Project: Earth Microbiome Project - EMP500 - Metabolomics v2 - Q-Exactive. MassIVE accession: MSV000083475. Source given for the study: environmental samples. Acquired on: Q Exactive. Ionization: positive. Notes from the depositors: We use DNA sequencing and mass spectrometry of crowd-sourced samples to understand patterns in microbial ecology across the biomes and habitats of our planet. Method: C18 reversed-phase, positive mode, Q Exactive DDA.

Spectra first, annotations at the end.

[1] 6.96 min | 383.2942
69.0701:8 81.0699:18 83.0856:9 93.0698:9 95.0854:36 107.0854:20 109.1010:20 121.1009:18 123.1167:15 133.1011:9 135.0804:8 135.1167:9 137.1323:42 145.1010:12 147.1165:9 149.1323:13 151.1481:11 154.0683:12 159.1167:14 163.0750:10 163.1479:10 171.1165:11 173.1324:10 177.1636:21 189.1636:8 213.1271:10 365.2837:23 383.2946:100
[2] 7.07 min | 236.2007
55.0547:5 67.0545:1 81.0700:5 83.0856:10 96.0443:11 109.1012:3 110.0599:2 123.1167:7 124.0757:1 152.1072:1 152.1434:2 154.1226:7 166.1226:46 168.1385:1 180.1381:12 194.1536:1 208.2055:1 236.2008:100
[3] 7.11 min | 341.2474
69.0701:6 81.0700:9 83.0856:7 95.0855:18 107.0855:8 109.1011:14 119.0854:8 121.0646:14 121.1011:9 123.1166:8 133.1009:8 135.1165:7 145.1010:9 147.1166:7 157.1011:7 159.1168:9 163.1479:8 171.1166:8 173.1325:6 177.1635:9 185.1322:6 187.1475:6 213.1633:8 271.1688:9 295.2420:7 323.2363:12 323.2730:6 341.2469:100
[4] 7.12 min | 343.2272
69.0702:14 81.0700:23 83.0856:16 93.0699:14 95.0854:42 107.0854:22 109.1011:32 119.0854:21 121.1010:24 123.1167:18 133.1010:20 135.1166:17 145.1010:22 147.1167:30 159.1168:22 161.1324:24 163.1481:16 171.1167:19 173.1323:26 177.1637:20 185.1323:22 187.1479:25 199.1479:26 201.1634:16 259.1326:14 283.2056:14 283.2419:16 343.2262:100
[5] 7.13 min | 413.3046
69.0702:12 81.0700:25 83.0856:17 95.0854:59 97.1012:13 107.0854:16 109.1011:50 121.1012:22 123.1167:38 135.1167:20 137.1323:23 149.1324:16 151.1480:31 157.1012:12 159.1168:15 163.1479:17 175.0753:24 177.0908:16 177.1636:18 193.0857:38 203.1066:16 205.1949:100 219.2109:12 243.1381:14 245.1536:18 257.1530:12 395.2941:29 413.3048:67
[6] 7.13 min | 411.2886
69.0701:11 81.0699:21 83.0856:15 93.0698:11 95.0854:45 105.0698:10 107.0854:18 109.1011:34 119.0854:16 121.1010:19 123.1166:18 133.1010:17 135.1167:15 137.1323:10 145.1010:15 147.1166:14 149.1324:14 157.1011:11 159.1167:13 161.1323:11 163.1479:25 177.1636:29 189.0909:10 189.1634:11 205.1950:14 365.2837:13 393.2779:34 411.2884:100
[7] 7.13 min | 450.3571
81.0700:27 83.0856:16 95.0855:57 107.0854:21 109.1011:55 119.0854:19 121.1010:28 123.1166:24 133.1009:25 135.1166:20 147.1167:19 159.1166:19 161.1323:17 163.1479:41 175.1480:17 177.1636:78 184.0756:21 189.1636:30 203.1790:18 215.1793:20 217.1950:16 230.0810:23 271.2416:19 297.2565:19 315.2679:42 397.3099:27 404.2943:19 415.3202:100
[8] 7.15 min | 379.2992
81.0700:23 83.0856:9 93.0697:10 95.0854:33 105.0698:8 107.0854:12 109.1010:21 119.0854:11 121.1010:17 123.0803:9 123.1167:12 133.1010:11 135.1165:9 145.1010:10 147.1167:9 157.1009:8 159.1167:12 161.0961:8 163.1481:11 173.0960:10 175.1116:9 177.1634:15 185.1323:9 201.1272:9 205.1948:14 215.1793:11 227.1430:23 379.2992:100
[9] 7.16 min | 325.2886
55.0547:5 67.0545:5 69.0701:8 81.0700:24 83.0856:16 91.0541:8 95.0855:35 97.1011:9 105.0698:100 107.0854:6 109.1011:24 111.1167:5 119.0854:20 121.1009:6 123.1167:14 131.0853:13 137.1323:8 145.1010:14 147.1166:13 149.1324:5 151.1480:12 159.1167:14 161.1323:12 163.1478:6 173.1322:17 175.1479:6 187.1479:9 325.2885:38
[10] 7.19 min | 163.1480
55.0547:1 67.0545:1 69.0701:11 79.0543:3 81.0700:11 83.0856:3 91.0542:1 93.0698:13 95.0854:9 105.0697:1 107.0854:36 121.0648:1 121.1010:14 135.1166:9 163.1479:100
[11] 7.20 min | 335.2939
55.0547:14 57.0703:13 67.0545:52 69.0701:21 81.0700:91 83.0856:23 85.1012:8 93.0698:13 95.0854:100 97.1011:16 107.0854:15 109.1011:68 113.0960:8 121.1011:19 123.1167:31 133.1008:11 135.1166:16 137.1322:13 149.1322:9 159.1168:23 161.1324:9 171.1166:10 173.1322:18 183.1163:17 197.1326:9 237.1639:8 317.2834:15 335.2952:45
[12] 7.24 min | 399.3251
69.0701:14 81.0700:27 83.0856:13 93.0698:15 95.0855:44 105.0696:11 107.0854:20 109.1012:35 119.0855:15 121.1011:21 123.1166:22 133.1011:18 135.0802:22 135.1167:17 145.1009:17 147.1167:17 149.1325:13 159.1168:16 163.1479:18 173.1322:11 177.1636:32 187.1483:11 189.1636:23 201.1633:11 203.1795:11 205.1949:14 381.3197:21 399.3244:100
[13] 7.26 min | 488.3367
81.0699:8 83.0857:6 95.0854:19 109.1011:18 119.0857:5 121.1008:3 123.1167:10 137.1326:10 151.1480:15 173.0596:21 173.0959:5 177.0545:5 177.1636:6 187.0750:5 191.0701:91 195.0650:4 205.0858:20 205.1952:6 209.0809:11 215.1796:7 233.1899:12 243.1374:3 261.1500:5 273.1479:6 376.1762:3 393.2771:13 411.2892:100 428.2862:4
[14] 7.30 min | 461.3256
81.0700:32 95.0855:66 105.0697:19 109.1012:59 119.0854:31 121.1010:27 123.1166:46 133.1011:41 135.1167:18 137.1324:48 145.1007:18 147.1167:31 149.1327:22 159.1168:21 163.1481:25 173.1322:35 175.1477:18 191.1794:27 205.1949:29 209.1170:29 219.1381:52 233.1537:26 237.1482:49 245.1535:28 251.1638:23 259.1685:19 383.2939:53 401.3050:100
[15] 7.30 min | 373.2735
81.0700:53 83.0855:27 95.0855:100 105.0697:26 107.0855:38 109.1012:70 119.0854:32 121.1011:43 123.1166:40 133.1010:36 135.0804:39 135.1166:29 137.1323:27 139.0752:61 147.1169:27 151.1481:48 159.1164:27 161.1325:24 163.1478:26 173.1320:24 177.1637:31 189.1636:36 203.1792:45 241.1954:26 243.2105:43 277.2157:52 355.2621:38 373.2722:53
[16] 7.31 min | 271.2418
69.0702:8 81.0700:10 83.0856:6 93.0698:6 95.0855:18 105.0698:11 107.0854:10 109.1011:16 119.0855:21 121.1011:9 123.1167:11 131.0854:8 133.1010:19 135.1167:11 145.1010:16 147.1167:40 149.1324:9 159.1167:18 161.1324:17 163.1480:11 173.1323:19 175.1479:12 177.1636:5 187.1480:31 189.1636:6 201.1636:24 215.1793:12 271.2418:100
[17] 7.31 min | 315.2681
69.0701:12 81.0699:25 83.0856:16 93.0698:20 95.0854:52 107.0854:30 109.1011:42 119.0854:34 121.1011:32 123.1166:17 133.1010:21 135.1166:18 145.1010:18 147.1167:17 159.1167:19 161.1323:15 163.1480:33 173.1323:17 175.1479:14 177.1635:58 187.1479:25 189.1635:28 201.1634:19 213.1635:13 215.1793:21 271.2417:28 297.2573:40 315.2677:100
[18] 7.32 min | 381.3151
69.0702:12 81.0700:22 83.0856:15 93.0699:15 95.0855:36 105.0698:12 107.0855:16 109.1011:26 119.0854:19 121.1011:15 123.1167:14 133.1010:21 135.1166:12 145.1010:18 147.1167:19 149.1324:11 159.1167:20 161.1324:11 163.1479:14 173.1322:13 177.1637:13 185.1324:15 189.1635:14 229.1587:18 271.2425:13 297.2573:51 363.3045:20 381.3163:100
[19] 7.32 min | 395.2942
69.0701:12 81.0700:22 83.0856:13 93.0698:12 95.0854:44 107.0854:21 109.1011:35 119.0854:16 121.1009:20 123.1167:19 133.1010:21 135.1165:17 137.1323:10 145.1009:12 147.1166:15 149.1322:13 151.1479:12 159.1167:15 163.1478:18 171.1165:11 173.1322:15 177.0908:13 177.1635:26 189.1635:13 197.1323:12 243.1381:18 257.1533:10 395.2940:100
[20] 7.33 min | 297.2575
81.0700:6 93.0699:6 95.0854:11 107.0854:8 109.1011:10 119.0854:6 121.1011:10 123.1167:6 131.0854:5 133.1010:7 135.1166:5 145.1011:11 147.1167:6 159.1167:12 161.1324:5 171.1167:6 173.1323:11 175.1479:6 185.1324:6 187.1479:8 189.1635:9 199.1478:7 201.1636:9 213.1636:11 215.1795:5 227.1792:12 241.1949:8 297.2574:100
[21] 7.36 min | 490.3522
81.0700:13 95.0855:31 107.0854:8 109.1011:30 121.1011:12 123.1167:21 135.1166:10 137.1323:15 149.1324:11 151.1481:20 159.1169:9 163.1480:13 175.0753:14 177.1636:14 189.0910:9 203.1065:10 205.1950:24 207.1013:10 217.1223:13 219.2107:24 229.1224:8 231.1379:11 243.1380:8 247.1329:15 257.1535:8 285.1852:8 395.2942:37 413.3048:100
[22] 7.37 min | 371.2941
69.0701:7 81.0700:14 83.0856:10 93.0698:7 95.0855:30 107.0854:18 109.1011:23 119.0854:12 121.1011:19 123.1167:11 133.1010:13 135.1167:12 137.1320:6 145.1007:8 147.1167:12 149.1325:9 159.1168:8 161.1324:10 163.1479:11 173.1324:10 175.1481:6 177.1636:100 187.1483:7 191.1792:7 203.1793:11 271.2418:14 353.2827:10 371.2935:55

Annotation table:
1 (383.2942): Ion formula C26H39O2+; adduct and structure open.
Assigned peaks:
69.0701 C5H9+
81.0699 C6H9+
83.0856 C6H11+
93.0698 C7H9+
95.0854 C7H11+
107.0854 C8H11+
109.1010 C8H13+
135.0804 C9H11O+
137.1323 C10H17+
145.1010 C11H13+
147.1165 C11H15+
149.1323 C11H17+
151.1481 C11H19+
159.1167 C12H15+
163.0750 C10H11O2+
163.1479 C12H19+
171.1165 C13H15+
173.1324 C13H17+
177.1636 C13H21+
189.1636 C14H21+ (loss of C12H18O2)
213.1271 C15H17O+ (loss of C11H22O)
365.2837 C26H37O+ (loss of H2O)
383.2946 precursor
2 (236.2007): C15H26NO+; most likely C15H25NO as [M+H]+. No structure assigned.
Assigned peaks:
55.0547 C4H7+ (loss of C11H19NO)
81.0700 C6H9+ (loss of C9H17NO)
83.0856 C6H11+ (loss of C9H15NO)
96.0443 C5H6NO+ (loss of C10H20)
109.1012 C8H13+ (loss of C7H13NO)
110.0599 C6H8NO+ (loss of C9H18)
154.1226 C9H16NO+ (loss of C6H10)
166.1226 C10H16NO+ (loss of C5H10)
180.1381 C11H18NO+ (loss of C4H8)
236.2008 precursor
3 (341.2474): Ion formula C23H33O2+; adduct and structure open.
Assigned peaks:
69.0701 C5H9+
81.0700 C6H9+
83.0856 C6H11+
95.0855 C7H11+
107.0855 C8H11+
109.1011 C8H13+
119.0854 C9H11+
121.0646 C8H9O+
145.1010 C11H13+ (loss of C12H20O2)
147.1166 C11H15+ (loss of C12H18O2)
157.1011 C12H13+ (loss of C11H20O2)
159.1168 C12H15+ (loss of C11H18O2)
163.1479 C12H19+ (loss of C11H14O2)
171.1166 C13H15+ (loss of C10H18O2)
173.1325 C13H17+ (loss of C10H16O2)
177.1635 C13H21+ (loss of C10H12O2)
185.1322 C14H17+ (loss of C9H16O2)
187.1475 C14H19+ (loss of C9H14O2)
213.1633 C16H21+ (loss of C7H12O2)
271.1688 C18H23O2+ (loss of C5H10)
295.2420 C22H31+ (loss of CH2O2)
323.2363 C23H31O+ (loss of H2O)
341.2469 precursor
4 (343.2272): Ion formula C22H31O3+; adduct and structure open.
Assigned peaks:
69.0702 C5H9+
81.0700 C6H9+
83.0856 C6H11+
93.0699 C7H9+
95.0854 C7H11+
107.0854 C8H11+
109.1011 C8H13+
119.0854 C9H11+
145.1010 C11H13+ (loss of C11H18O3)
147.1167 C11H15+ (loss of C11H16O3)
159.1168 C12H15+ (loss of C10H16O3)
161.1324 C12H17+ (loss of C10H14O3)
163.1481 C12H19+ (loss of C10H12O3)
171.1167 C13H15+ (loss of C9H16O3)
173.1323 C13H17+ (loss of C9H14O3)
177.1637 C13H21+ (loss of C9H10O3)
185.1323 C14H17+ (loss of C8H14O3)
187.1479 C14H19+ (loss of C8H12O3)
199.1479 C15H19+ (loss of C7H12O3)
201.1634 C15H21+ (loss of C7H10O3)
259.1326 C16H19O3+ (loss of C6H12)
283.2056 C20H27O+ (loss of C2H4O2)
343.2262 precursor
5 (413.3046): Ion formula C27H41O3+; adduct and structure open.
Assigned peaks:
69.0702 C5H9+
81.0700 C6H9+
83.0856 C6H11+
95.0854 C7H11+
97.1012 C7H13+
107.0854 C8H11+
109.1011 C8H13+
137.1323 C10H17+
149.1324 C11H17+
151.1480 C11H19+
157.1012 C12H13+
159.1168 C12H15+
163.1479 C12H19+
175.0753 C11H11O2+
177.0908 C11H13O2+
177.1636 C13H21+
193.0857 C11H13O3+
203.1066 C13H15O2+
205.1949 C15H25+
219.2109 C16H27+ (loss of C11H14O3)
243.1381 C16H19O2+ (loss of C11H22O)
245.1536 C16H21O2+ (loss of C11H20O)
257.1530 C17H21O2+ (loss of C10H20O)
395.2941 C27H39O2+ (loss of H2O)
413.3048 precursor
6 (411.2886): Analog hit: enoxolone | CC1(C(=O)O)CCC2(C)CCC3(C)C(=CC(=O)C4C5(C)CCC(O)C(C)(C)C5CCC43C)C2C1 | [M+H-H2O]+ | delta -42.0470 | -C3H6. 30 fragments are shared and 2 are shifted. Ion formula C27H39O3+. The scaffold is a hypothesis.
Assigned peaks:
69.0701 C5H9+
81.0699 C6H9+
83.0856 C6H11+
93.0698 C7H9+
95.0854 C7H11+
105.0698 C8H9+
107.0854 C8H11+
109.1011 C8H13+
119.0854 C9H11+
145.1010 C11H13+
147.1166 C11H15+
149.1324 C11H17+
157.1011 C12H13+
159.1167 C12H15+
161.1323 C12H17+
163.1479 C12H19+
189.1634 C14H21+
365.2837 C26H37O+ (loss of CH2O2)
393.2779 C27H37O2+ (loss of H2O)
411.2884 precursor
7 (450.3571): Ion formula C27H48NO4+; adduct and structure open.
Assigned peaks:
81.0700 C6H9+
83.0856 C6H11+
95.0855 C7H11+
107.0854 C8H11+
109.1011 C8H13+
119.0854 C9H11+
147.1167 C11H15+
159.1166 C12H15+
161.1323 C12H17+
163.1479 C12H19+
175.1480 C13H19+
177.1636 C13H21+
184.0756 C12H10NO+
189.1636 C14H21+
203.1790 C15H23+
215.1793 C16H23+
217.1950 C16H25+
271.2416 C20H31+ (loss of C7H17NO4)
315.2679 C22H35O+ (loss of C5H13NO3)
397.3099 C27H41O2+ (loss of 2 H2O + NH3)
415.3202 C27H43O3+ (loss of H2O + NH3)
8 (379.2992): Ion formula probably C27H39O+.
Assigned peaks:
81.0700 C6H9+
83.0856 C6H11+
93.0697 C7H9+
95.0854 C7H11+
105.0698 C8H9+
107.0854 C8H11+
109.1010 C8H13+
119.0854 C9H11+
123.0803 C8H11O+
145.1010 C11H13+
147.1167 C11H15+
157.1009 C12H13+
159.1167 C12H15+
161.0961 C11H13O+
163.1481 C12H19+
173.0960 C12H13O+
175.1116 C12H15O+
177.1634 C13H21+
185.1323 C14H17+ (loss of C13H22O)
201.1272 C14H17O+ (loss of C13H22)
205.1948 C15H25+ (loss of C12H14O)
215.1793 C16H23+ (loss of C11H16O)
227.1430 C16H19O+ (loss of C11H20)
379.2992 precursor
9 (325.2886): Ion formula C24H37+; adduct and structure open.
Assigned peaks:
55.0547 C4H7+
67.0545 C5H7+
69.0701 C5H9+
81.0700 C6H9+
83.0856 C6H11+
91.0541 C7H7+
95.0855 C7H11+
97.1011 C7H13+
105.0698 C8H9+
107.0854 C8H11+
109.1011 C8H13+
111.1167 C8H15+
119.0854 C9H11+
131.0853 C10H11+ (loss of C14H26)
137.1323 C10H17+ (loss of C14H20)
145.1010 C11H13+ (loss of C13H24)
147.1166 C11H15+ (loss of C13H22)
149.1324 C11H17+ (loss of C13H20)
151.1480 C11H19+ (loss of C13H18)
159.1167 C12H15+ (loss of C12H22)
161.1323 C12H17+ (loss of C12H20)
163.1478 C12H19+ (loss of C12H18)
173.1322 C13H17+ (loss of C11H20)
175.1479 C13H19+ (loss of C11H18)
187.1479 C14H19+ (loss of C10H18)
325.2885 precursor
10 (163.1480): Ion formula C12H19+; adduct and structure open.
Assigned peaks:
55.0547 C4H7+ (loss of C8H12)
69.0701 C5H9+ (loss of C7H10)
79.0543 C6H7+ (loss of C6H12)
81.0700 C6H9+ (loss of C6H10)
83.0856 C6H11+ (loss of C6H8)
91.0542 C7H7+ (loss of C5H12)
93.0698 C7H9+ (loss of C5H10)
95.0854 C7H11+ (loss of C5H8)
107.0854 C8H11+ (loss of C4H8)
163.1479 precursor
11 (335.2939): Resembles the [M+H-H2O]+ spectrum of FA 18:2;O (m/z 279.2319); the precursor differs by +C4H8. 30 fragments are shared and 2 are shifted. Ion formula C22H39O2+. Suggests C4H8 more (longer chain). The scaffold is a hypothesis.
Assigned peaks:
55.0547 C4H7+
57.0703 C4H9+
67.0545 C5H7+
69.0701 C5H9+
81.0700 C6H9+
83.0856 C6H11+
85.1012 C6H13+
93.0698 C7H9+
95.0854 C7H11+
97.1011 C7H13+
107.0854 C8H11+
109.1011 C8H13+
113.0960 C7H13O+
137.1322 C10H17+ (loss of C12H22O2)
149.1322 C11H17+ (loss of C11H22O2)
159.1168 C12H15+ (loss of C10H24O2)
161.1324 C12H17+ (loss of C10H22O2)
173.1322 C13H17+ (loss of C9H22O2)
317.2834 C22H37O+ (loss of H2O)
335.2952 precursor
12 (399.3251): Ion formula probably C27H43O2+.
Assigned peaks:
69.0701 C5H9+
81.0700 C6H9+
83.0856 C6H11+
93.0698 C7H9+
95.0855 C7H11+
105.0696 C8H9+
107.0854 C8H11+
109.1012 C8H13+
119.0855 C9H11+
135.0802 C9H11O+
145.1009 C11H13+
147.1167 C11H15+
149.1325 C11H17+
159.1168 C12H15+
163.1479 C12H19+
173.1322 C13H17+
177.1636 C13H21+
187.1483 C14H19+
189.1636 C14H21+
201.1633 C15H21+ (loss of C12H22O2)
203.1795 C15H23+ (loss of C12H20O2)
205.1949 C15H25+ (loss of C12H18O2)
399.3244 precursor
13 (488.3367): Ion formula C29H46NO5+; adduct and structure open. Likely class: Prenol lipids.
Assigned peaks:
81.0699 C6H9+
83.0857 C6H11+
95.0854 C7H11+
109.1011 C8H13+
119.0857 C9H11+
137.1326 C10H17+
151.1480 C11H19+
173.0596 C11H9O2+
173.0959 C12H13O+
177.0545 C10H9O3+
177.1636 C13H21+
187.0750 C12H11O2+
191.0701 C11H11O3+
205.0858 C12H13O3+
205.1952 C15H25+
209.0809 C11H13O4+
215.1796 C16H23+
233.1899 C16H25O+
273.1479 C17H21O3+
393.2771 C27H37O2+ (loss of C2H9NO3)
411.2892 C27H39O3+ (loss of C2H7NO2)
14 (461.3256): Ion formula C28H45O5+; adduct and structure open. Likely class: Prenol lipids.
Assigned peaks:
81.0700 C6H9+
95.0855 C7H11+
105.0697 C8H9+
109.1012 C8H13+
119.0854 C9H11+
137.1324 C10H17+
145.1007 C11H13+
147.1167 C11H15+
149.1327 C11H17+
159.1168 C12H15+
163.1481 C12H19+
173.1322 C13H17+
175.1477 C13H19+
191.1794 C14H23+
205.1949 C15H25+
209.1170 C12H17O3+
219.1381 C14H19O2+
233.1537 C15H21O2+
237.1482 C14H21O3+
245.1535 C16H21O2+
251.1638 C15H23O3+
259.1685 C17H23O2+
383.2939 C26H39O2+ (loss of C2H6O3)
401.3050 C26H41O3+ (loss of C2H4O2)
15 (373.2735): Ion formula C24H37O3+; adduct and structure open.
Assigned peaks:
81.0700 C6H9+
83.0855 C6H11+
95.0855 C7H11+
105.0697 C8H9+
107.0855 C8H11+
109.1012 C8H13+
119.0854 C9H11+
135.0804 C9H11O+
137.1323 C10H17+
139.0752 C8H11O2+
147.1169 C11H15+
151.1481 C11H19+
159.1164 C12H15+
161.1325 C12H17+
163.1478 C12H19+
173.1320 C13H17+
177.1637 C13H21+ (loss of C11H16O3)
189.1636 C14H21+ (loss of C10H16O3)
203.1792 C15H23+ (loss of C9H14O3)
241.1954 C18H25+ (loss of C6H12O3)
243.2105 C18H27+ (loss of C6H10O3)
277.2157 C18H29O2+ (loss of C6H8O)
355.2621 C24H35O2+ (loss of H2O)
373.2722 precursor
16 (271.2418): Ion formula C20H31+; adduct and structure open.
Assigned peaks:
69.0702 C5H9+
81.0700 C6H9+ (loss of C14H22)
83.0856 C6H11+ (loss of C14H20)
93.0698 C7H9+ (loss of C13H22)
95.0855 C7H11+ (loss of C13H20)
105.0698 C8H9+ (loss of C12H22)
107.0854 C8H11+ (loss of C12H20)
109.1011 C8H13+ (loss of C12H18)
119.0855 C9H11+ (loss of C11H20)
131.0854 C10H11+ (loss of C10H20)
145.1010 C11H13+ (loss of C9H18)
147.1167 C11H15+ (loss of C9H16)
149.1324 C11H17+ (loss of C9H14)
159.1167 C12H15+ (loss of C8H16)
161.1324 C12H17+ (loss of C8H14)
163.1480 C12H19+ (loss of C8H12)
173.1323 C13H17+ (loss of C7H14)
175.1479 C13H19+ (loss of C7H12)
177.1636 C13H21+ (loss of C7H10)
187.1480 C14H19+ (loss of C6H12)
189.1636 C14H21+ (loss of C6H10)
201.1636 C15H21+ (loss of C5H10)
215.1793 C16H23+ (loss of C4H8)
271.2418 precursor
17 (315.2681): Ion formula C22H35O+; adduct and structure open. Likely class: Steroids and steroid derivatives.
Chance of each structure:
Ganaxolone, CC(=O)C1CCC2C3CCC4CC(C)(O)CCC4(C)C3CCC12C as [M+H-H2O]+: 22%
CC(=O)C1CCC2C3CC=C4CC(C)CCC4(C)C3CCC12C as [M+H]+: 19%
CC(=O)C1CCC2C1(C)CCC1C3(C)CCC(O)CC3CCC12C as [M+H-H2O]+: 7%
CC=C1CCC2C3CCC4CC(C)(O)CCC4(C)C3CC(O)C12C as [M+H-H2O]+: 7%
CC(CO)C1CCC2C3CC=C4CC(O)CCC4(C)C3CCC12C as [M+H-H2O]+: 7%
other: 38%
Assigned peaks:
69.0701 C5H9+
81.0699 C6H9+
83.0856 C6H11+
93.0698 C7H9+
95.0854 C7H11+
107.0854 C8H11+
109.1011 C8H13+
119.0854 C9H11+ (loss of C13H24O)
145.1010 C11H13+ (loss of C11H22O)
147.1167 C11H15+ (loss of C11H20O)
159.1167 C12H15+ (loss of C10H20O)
161.1323 C12H17+ (loss of C10H18O)
163.1480 C12H19+ (loss of C10H16O)
173.1323 C13H17+ (loss of C9H18O)
175.1479 C13H19+ (loss of C9H16O)
177.1635 C13H21+ (loss of C9H14O)
187.1479 C14H19+ (loss of C8H16O)
189.1635 C14H21+ (loss of C8H14O)
201.1634 C15H21+ (loss of C7H14O)
213.1635 C16H21+ (loss of C6H14O)
215.1793 C16H23+ (loss of C6H12O)
271.2417 C20H31+ (loss of C2H4O)
297.2573 C22H33+ (loss of H2O)
315.2677 precursor
18 (381.3151): Ion formula C27H41O+; adduct and structure open.
Assigned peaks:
69.0702 C5H9+
81.0700 C6H9+
83.0856 C6H11+
93.0699 C7H9+
95.0855 C7H11+
105.0698 C8H9+
107.0855 C8H11+
109.1011 C8H13+
119.0854 C9H11+
145.1010 C11H13+
147.1167 C11H15+
149.1324 C11H17+
159.1167 C12H15+
161.1324 C12H17+
163.1479 C12H19+
173.1322 C13H17+
177.1637 C13H21+
185.1324 C14H17+ (loss of C13H24O)
189.1635 C14H21+ (loss of C13H20O)
229.1587 C16H21O+ (loss of C11H20)
271.2425 C20H31+ (loss of C7H10O)
297.2573 C22H33+ (loss of C5H8O)
363.3045 C27H39+ (loss of H2O)
381.3163 precursor
19 (395.2942): Ion formula C27H39O2+; adduct and structure open. May be an in-source fragment of 21.
Assigned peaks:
69.0701 C5H9+
81.0700 C6H9+
83.0856 C6H11+
93.0698 C7H9+
95.0854 C7H11+
107.0854 C8H11+
109.1011 C8H13+
119.0854 C9H11+
137.1323 C10H17+
145.1009 C11H13+
147.1166 C11H15+
149.1322 C11H17+
151.1479 C11H19+
159.1167 C12H15+
163.1478 C12H19+
171.1165 C13H15+
173.1322 C13H17+
177.0908 C11H13O2+
177.1635 C13H21+
189.1635 C14H21+
197.1323 C15H17+ (loss of C12H22O2)
243.1381 C16H19O2+ (loss of C11H20)
257.1533 C17H21O2+ (loss of C10H18)
395.2940 precursor
20 (297.2575): Ion formula C22H33+; adduct and structure open.
Assigned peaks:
81.0700 C6H9+
93.0699 C7H9+
95.0854 C7H11+
107.0854 C8H11+ (loss of C14H22)
109.1011 C8H13+ (loss of C14H20)
119.0854 C9H11+ (loss of C13H22)
131.0854 C10H11+ (loss of C12H22)
145.1011 C11H13+ (loss of C11H20)
147.1167 C11H15+ (loss of C11H18)
159.1167 C12H15+ (loss of C10H18)
161.1324 C12H17+ (loss of C10H16)
171.1167 C13H15+ (loss of C9H18)
173.1323 C13H17+ (loss of C9H16)
175.1479 C13H19+ (loss of C9H14)
185.1324 C14H17+ (loss of C8H16)
187.1479 C14H19+ (loss of C8H14)
189.1635 C14H21+ (loss of C8H12)
199.1478 C15H19+ (loss of C7H14)
201.1636 C15H21+ (loss of C7H12)
213.1636 C16H21+ (loss of C6H12)
215.1795 C16H23+ (loss of C6H10)
227.1792 C17H23+ (loss of C5H10)
241.1949 C18H25+ (loss of C4H8)
297.2574 precursor
21 (490.3522): Ion formula C29H48NO5+; adduct and structure open. Likely class: Prenol lipids.
Assigned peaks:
81.0700 C6H9+
95.0855 C7H11+
107.0854 C8H11+
109.1011 C8H13+
137.1323 C10H17+
149.1324 C11H17+
151.1481 C11H19+
159.1169 C12H15+
163.1480 C12H19+
175.0753 C11H11O2+
177.1636 C13H21+
189.0910 C12H13O2+
203.1065 C13H15O2+
205.1950 C15H25+
207.1013 C12H15O3+
217.1223 C14H17O2+
219.2107 C16H27+
229.1224 C15H17O2+
231.1379 C15H19O2+
243.1380 C16H19O2+
247.1329 C15H19O3+
257.1535 C17H21O2+
285.1852 C19H25O2+
395.2942 C27H39O2+ (loss of C2H9NO3)
413.3048 C27H41O3+ (loss of C2H7NO2)
22 (371.2941): Ion formula C25H39O2+; adduct and structure open. Likely class: Prenol lipids.
Assigned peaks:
69.0701 C5H9+
81.0700 C6H9+
83.0856 C6H11+
93.0698 C7H9+
95.0855 C7H11+
107.0854 C8H11+
109.1011 C8H13+
119.0854 C9H11+
137.1320 C10H17+
145.1007 C11H13+
147.1167 C11H15+
149.1325 C11H17+
159.1168 C12H15+
161.1324 C12H17+
163.1479 C12H19+
173.1324 C13H17+ (loss of C12H22O2)
175.1481 C13H19+ (loss of C12H20O2)
177.1636 C13H21+ (loss of C12H18O2)
187.1483 C14H19+ (loss of C11H20O2)
191.1792 C14H23+ (loss of C11H16O2)
203.1793 C15H23+ (loss of C10H16O2)
271.2418 C20H31+ (loss of C5H8O2)
353.2827 C25H37O+ (loss of H2O)
371.2935 precursor
